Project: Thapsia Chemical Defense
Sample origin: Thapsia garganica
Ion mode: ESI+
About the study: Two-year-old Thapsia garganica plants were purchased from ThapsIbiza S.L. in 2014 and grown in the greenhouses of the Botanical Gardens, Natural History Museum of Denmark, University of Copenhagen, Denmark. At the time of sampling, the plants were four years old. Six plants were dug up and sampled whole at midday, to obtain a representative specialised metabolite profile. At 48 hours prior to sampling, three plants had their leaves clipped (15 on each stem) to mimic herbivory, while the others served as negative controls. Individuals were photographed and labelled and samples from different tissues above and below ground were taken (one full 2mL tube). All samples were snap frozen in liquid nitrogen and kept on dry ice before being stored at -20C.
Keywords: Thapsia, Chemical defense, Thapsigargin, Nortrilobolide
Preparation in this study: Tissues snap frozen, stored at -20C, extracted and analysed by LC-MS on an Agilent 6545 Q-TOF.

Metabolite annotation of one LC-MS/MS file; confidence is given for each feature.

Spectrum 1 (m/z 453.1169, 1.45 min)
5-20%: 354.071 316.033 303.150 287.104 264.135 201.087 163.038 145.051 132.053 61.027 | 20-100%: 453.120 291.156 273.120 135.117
No annotation.

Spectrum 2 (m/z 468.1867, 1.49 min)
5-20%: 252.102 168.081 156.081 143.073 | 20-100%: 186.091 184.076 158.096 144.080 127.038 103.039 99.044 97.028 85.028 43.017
C22H30NO10+; most likely C22H29NO10 as [M+H]+. No structure assigned.
Peak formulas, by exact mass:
43.017 = C2H3O+
85.028 = C4H5O2+
97.028 = C5H5O2+
99.044 = C5H7O2+
103.039 = C4H7O3+
127.038 = C6H7O3+
143.073 = C10H9N+•
144.080 = C10H10N+
156.081 = C11H10N+
158.096 = C11H12N+
168.081 = C12H10N+
184.076 = C12H10NO+
186.091 = C12H12NO+
Candidates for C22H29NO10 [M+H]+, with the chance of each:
CC(O)(CC(=O)O)CC(=O)OCC1OC(OCCc2c[nH]c3ccccc23)C(O)C(O)C1O (in silico) (18%)
other (82%)

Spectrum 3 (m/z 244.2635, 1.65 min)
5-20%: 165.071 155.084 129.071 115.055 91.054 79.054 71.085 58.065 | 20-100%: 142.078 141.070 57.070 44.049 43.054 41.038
C15H34NO+; most likely C15H33NO as [M+H]+. No structure assigned.
Peak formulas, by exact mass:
41.038 = C3H5+
43.054 = C3H7+
44.049 = C2H6N+
57.070 = C4H9+ loss of C11H25NO
58.065 = C3H8N+ loss of C12H26O
71.085 = C5H11+ loss of C10H23NO

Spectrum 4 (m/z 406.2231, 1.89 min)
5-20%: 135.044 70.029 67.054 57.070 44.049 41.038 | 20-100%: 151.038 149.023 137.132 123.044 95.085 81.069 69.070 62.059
C22H32NO6+; most likely C22H31NO6 as [M+H]+. No structure assigned. Likely class: Prenol lipids.
Peak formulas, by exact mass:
41.038 = C3H5+
44.049 = C2H6N+
57.070 = C4H9+
62.059 = C2H8NO+
67.054 = C5H7+
69.070 = C5H9+
70.029 = C3H4NO+
81.069 = C6H9+
95.085 = C7H11+
123.044 = C7H7O2+
135.044 = C8H7O2+
137.132 = C10H17+
149.023 = C8H5O3+
151.038 = C8H7O3+

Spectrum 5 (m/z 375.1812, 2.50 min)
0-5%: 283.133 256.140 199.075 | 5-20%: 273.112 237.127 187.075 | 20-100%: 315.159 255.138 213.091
C21H27O6+; most likely C21H26O6 as [M+H]+. No structure assigned.
Peak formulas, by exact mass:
187.075 = C12H11O2+ loss of C9H16O4
199.075 = C13H11O2+ loss of C8H16O4
213.091 = C14H13O2+ loss of C7H14O4
237.127 = C17H17O+ loss of C4H10O5
255.138 = C17H19O2+ loss of C4H8O4
273.112 = C16H17O4+ loss of C5H10O2
283.133 = C18H19O3+ loss of C3H8O3

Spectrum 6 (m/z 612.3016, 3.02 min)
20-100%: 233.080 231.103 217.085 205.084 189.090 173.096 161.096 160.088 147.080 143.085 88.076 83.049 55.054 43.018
The ion is C30H46NO12+. Likely class: Carboxylic acids and derivatives.
Peak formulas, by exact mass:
43.018 = C2H3O+
55.054 = C4H7+
83.049 = C5H7O+
143.085 = C11H11+
147.080 = C10H11O+
160.088 = C11H12O+•
161.096 = C11H13O+
173.096 = C12H13O+
189.090 = C12H13O2+
205.084 = C12H13O3+
217.085 = C13H13O3+
231.103 = C17H13N+•
233.080 = C13H13O4+

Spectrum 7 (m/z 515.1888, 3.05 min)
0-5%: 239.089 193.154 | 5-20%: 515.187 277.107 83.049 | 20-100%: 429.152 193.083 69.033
C25H32NaO10+; most likely C25H32O10 as [M+Na]+. No structure assigned.
Peak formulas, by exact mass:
69.033 = C4H5O+
83.049 = C5H7O+
193.083 = C9H14NaO3+
277.107 = C15H17O5+
515.187 = C25H32NaO10+ (precursor)

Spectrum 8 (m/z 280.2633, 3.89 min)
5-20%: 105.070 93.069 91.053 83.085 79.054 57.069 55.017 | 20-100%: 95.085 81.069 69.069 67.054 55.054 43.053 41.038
The ion is C18H34NO+.
Peak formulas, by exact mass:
41.038 = C3H5+
43.053 = C3H7+
55.017 = C3H3O+
55.054 = C4H7+
57.069 = C4H9+
67.054 = C5H7+
69.069 = C5H9+
79.054 = C6H7+
81.069 = C6H9+ loss of C12H25NO
83.085 = C6H11+ loss of C12H23NO
91.053 = C7H7+ loss of C11H27NO
93.069 = C7H9+ loss of C11H25NO
95.085 = C7H11+ loss of C11H23NO
105.070 = C8H9+ loss of C10H25NO

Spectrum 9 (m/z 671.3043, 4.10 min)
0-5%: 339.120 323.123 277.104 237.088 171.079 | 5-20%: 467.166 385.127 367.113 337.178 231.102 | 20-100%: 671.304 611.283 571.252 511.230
C34H48NaO12+; most likely C34H48O12 as [M+Na]+. No structure assigned.
Peak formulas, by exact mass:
231.102 = C14H15O3+
237.088 = C14H14NaO2+
277.104 = C13H18NaO5+
339.120 = C18H20NaO5+
367.113 = C19H20NaO6+
385.127 = C21H21O7+
467.166 = C24H28NaO8+
571.252 = C31H39O10+ loss of C3H9NaO2
671.304 = C34H48NaO12+ (precursor)

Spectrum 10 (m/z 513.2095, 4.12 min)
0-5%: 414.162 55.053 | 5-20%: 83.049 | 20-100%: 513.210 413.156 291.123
C26H34NaO9+; most likely C26H34O9 as [M+Na]+. No structure assigned. Likely class: Benzodioxoles.
Peak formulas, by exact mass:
83.049 = C5H7O+
291.123 = C16H19O5+
413.156 = C21H26NaO7+ loss of C5H8O2
513.210 = C26H34NaO9+ (precursor)

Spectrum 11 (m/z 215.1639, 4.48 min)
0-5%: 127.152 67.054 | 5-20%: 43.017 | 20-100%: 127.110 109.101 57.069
The ion is C12H23O3+.
Peak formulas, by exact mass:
43.017 = C2H3O+ loss of C10H20O2
57.069 = C4H9+ loss of C8H14O3
109.101 = C8H13+ loss of C4H10O3
127.110 = C8H15O+ loss of C4H8O2

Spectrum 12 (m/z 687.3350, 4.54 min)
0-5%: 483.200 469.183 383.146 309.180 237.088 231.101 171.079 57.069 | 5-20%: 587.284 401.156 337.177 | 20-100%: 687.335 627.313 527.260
C35H52NaO12+; most likely C35H52O12 as [M+Na]+. No structure assigned. Likely class: Carboxylic acids and derivatives.
Peak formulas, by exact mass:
57.069 = C4H9+
171.079 = C12H11O+
231.101 = C14H15O3+
237.088 = C14H14NaO2+
401.156 = C20H26NaO7+
469.183 = C24H30NaO8+
587.284 = C32H43O10+ loss of C3H9NaO2
687.335 = C35H52NaO12+ (precursor)
Candidates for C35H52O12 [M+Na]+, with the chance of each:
CC=C(C)C(=O)OC1C(C)=C2C(C1OC(=O)CCCCCCC)C(C)(OC(C)=O)CC(OC(=O)C(C)CC)C1(O)C2OC(=O)C1(C)O (22%)
CC=C(C)C(=O)OC1C(C)=C2C(C1OC(=O)CCCC(C)CC)C(C)(OC(C)=O)CC(OC(=O)C(C)CC)C1(O)C2OC(=O)C1(C)O (7%)
CC=C(C)C(=O)OC1C(C)=C2C(C1OC(=O)CCCCC(C)C)C(C)(OC(C)=O)CC(OC(=O)C(C)CC)C1(O)C2OC(=O)C1(C)O (3%)
other (68%)

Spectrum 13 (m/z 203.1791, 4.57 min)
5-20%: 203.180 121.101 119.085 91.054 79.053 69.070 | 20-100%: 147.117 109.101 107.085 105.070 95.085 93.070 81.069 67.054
The ion is C15H23+.
Peak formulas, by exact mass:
67.054 = C5H7+ loss of C10H16
69.070 = C5H9+ loss of C10H14
79.053 = C6H7+ loss of C9H16
81.069 = C6H9+ loss of C9H14
91.054 = C7H7+ loss of C8H16
93.070 = C7H9+ loss of C8H14
95.085 = C7H11+ loss of C8H12
105.070 = C8H9+ loss of C7H14
107.085 = C8H11+ loss of C7H12
109.101 = C8H13+ loss of C7H10
119.085 = C9H11+ loss of C6H12
121.101 = C9H13+ loss of C6H10
147.117 = C11H15+ loss of C4H8
203.180 = C15H23+ (precursor)

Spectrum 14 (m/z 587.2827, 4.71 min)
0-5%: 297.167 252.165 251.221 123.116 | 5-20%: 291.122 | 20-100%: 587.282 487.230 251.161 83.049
C30H44NaO10+; most likely C30H44O10 as [M+Na]+. No structure assigned. Likely class: Benzodioxoles.
Peak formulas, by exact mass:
83.049 = C5H7O+
251.161 = C13H24NaO3+
291.122 = C16H19O5+
297.167 = C14H26NaO5+
587.282 = C30H44NaO10+ (precursor)

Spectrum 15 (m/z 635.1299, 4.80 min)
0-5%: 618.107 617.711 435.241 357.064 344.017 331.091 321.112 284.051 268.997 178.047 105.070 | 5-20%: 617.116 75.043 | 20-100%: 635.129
Best formula C23H27FN4O14S as [M+H]+; not identified further.
Peak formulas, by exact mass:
617.116 = C23H26FN4O13S+ loss of H2O
635.129 = C23H28FN4O14S+ (precursor)

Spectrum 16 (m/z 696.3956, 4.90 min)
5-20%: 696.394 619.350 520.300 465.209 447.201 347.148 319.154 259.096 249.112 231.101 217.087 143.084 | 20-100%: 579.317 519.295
The ion is C36H58NO12+. Likely class: Carboxylic acids and derivatives.
Peak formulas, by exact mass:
143.084 = C11H11+
231.101 = C14H15O3+
259.096 = C15H15O4+
319.154 = C18H23O5+
347.148 = C19H23O6+
447.201 = C24H31O8+
465.209 = C24H33O9+
519.295 = C29H43O8+ loss of C7H15NO4
579.317 = C34H45NO7+•
696.394 = C36H58NO12+ (precursor)

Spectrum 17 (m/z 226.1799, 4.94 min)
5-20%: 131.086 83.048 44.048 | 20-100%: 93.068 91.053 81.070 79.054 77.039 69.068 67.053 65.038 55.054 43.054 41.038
The ion is C13H24NO2+.
Peak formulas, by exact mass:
41.038 = C3H5+ loss of C10H19NO2
43.054 = C3H7+ loss of C10H17NO2
55.054 = C4H7+ loss of C9H17NO2
65.038 = C5H5+ loss of C8H19NO2
67.053 = C5H7+ loss of C8H17NO2
77.039 = C6H5+ loss of C7H19NO2
79.054 = C6H7+ loss of C7H17NO2
81.070 = C6H9+ loss of C7H15NO2
83.048 = C5H7O+ loss of C8H17NO
91.053 = C7H7+ loss of C6H17NO2
131.086 = C10H11+ loss of C3H13NO2

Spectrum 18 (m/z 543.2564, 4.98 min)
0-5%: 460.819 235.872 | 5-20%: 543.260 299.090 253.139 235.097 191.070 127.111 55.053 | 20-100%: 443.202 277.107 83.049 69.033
C28H40NaO9+; most likely C28H40O9 as [M+Na]+. No structure assigned.
Peak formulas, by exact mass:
55.053 = C4H7+
69.033 = C4H5O+
83.049 = C5H7O+
127.111 = C8H15O+
191.070 = C11H11O3+
253.139 = C12H22NaO4+
299.090 = C17H15O5+
443.202 = C23H32NaO7+ loss of C5H8O2
543.260 = C28H40NaO9+ (precursor)

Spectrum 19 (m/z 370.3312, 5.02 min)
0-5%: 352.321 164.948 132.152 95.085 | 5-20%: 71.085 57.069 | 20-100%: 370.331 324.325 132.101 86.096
C22H44NO3+; most likely C22H43NO3 as [M+H]+. No structure assigned. Likely class: Carboxylic acids and derivatives.
Peak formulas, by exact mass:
57.069 = C4H9+
71.085 = C5H11+
86.096 = C5H12N+
132.101 = C6H14NO2+
324.325 = C21H42NO+ loss of CH2O2
352.321 = C22H42NO2+ loss of H2O
370.331 = C22H44NO3+ (precursor)
Candidates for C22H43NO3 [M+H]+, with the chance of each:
Leu-C16:0, CCCCCCCCCCCCCCCC(=O)NC(CC(C)C)C(=O)O (30%)
N-Palmitoyl isoleucine, CCCCCCCCCCCCCCCC(=O)NC(C(=O)O)C(C)CC (9%)
other (61%)

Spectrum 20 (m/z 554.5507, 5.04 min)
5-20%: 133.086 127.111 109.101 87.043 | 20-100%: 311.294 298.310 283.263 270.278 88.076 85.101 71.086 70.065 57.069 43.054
The ion is C35H72NO3+.
Peak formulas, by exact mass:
43.054 = C3H7+
57.069 = C4H9+
71.086 = C5H11+
85.101 = C6H13+
87.043 = C4H7O2+
109.101 = C8H13+
127.111 = C8H15O+
270.278 = C17H36NO+
283.263 = C18H35O2+
298.310 = C19H40NO+
311.294 = C20H39O2+

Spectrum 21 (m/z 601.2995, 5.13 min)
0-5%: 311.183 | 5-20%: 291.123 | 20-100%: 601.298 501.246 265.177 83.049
C31H46NaO10+; most likely C31H46O10 as [M+Na]+. No structure assigned.
Peak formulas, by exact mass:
83.049 = C5H7O+
265.177 = C14H26NaO3+
291.123 = C16H19O5+
311.183 = C15H28NaO5+
601.298 = C31H46NaO10+ (precursor)
Candidates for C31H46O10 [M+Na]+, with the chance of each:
CC=C(C)C(=O)OC(c1cc(OC)c2c(c1)OCO2)C(C)OC(=O)C(C)(O)C(C)OC(=O)CCCCCCCCC (in silico) (22%)
other (78%)

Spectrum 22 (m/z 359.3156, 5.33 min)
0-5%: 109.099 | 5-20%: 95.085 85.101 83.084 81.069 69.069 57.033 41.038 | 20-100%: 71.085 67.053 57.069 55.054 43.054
C21H43O4+; most likely C21H42O4 as [M+H]+. No structure assigned. Likely class: Glycerolipids.
Peak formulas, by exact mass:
41.038 = C3H5+
43.054 = C3H7+
55.054 = C4H7+
57.033 = C3H5O+
57.069 = C4H9+
67.053 = C5H7+
69.069 = C5H9+
71.085 = C5H11+
81.069 = C6H9+
85.101 = C6H13+
95.085 = C7H11+
